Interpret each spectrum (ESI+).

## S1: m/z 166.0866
77.0383 , 4
79.0542 , 4 (C6H7+ from *c1ccccc1)
91.0546 , 7 (C7H7+ benzyl/tropylium)
93.0701 , 6 (C7H9+ from *Cc1ccccc1)
95.0493 , 6 (C6H7O+ (C3H5NO lost))
103.0541 , 76 (C8H7+ (CH5NO2 lost))
104.0576 , 7
105.0441 , 10
120.0807 , 100 (C8H10N+ phenylalanine immonium)
121.0840 , 10
-> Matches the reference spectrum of Phenylalanine. Formula C9H11NO2, ion [M+H]+, structure NC(Cc1ccccc1)C(=O)O. Retention time: 0.5 min.

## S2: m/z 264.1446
85.0267 , 6
86.0964 , 7 (C5H12N+)
87.0312 , 17
120.0794 , 7
128.1074 , 16 (C7H14NO+)
131.0576 , 30
144.0656 , 7 (C6H10NO3+)
167.0713 , 7 (C9H11O3+ (C2H11NO3 lost))
182.1178 , 16 (C10H16NO2+ (CH6O4 lost))
200.1289 , 100 (C10H18NO3+ (CH2O2 + H2O lost))
201.1306 , 8
215.0254 , 10
228.1228 , 12 (C11H18NO4+ (2 H2O lost))
246.1329 , 13 (C11H20NO5+ (H2O lost))
-> C11H22NO6+; most likely C11H21NO6 as [M+H]+. No structure assigned. Likely class: Carboxylic acids and derivatives. Estimated probability 0.96. Retention time: 0.4 min.
Chance of each structure for C11H21NO6 [M+H]+: CC(C)CC(NCC(=O)C(O)C(O)CO)C(=O)O 0.19; CC(C)CC(NCC1(O)OCC(O)C1O)C(=O)O (in silico) 0.16; other 0.65

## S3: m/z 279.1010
61.0111 , 8 (C2H5S+)
84.0444 , 85 (C4H6NO+)
102.0549 , 8 (C4H8NO2+)
104.0522 , 50 (C4H10NS+)
122.0603 , 11 (C7H8NO+)
130.0489 , 18 (C5H8NO3+)
133.0320 , 100 (C5H9O2S+)
150.0584 , 39 (C5H12NO2S+)
168.0667 , 37 (C8H10NO3+)
191.0237 , 13
214.1443 , 11
215.0285 , 8
216.0715 , 12 (C9H14NO3S+ (CH5NO2 lost))
260.1469 , 7
-> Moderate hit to gamma-Glutamylmethionine, CSCCC(NC(=O)CCC(N)C(=O)O)C(=O)O; C10H18N2O5S as [M+H]+. The formula is firmer than the structure. (Organic acids and derivatives > Carboxylic acids and derivatives). Retention time: 0.5 min.

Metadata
Organism: Homo sapiens
Acquired on: maXis
Preparation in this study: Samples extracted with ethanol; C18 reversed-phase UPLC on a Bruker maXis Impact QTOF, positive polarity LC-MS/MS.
Run details: method: C18 RP-UPLC maXis Impact positive mode; material: feces; clinical group: healthy late preterm infant
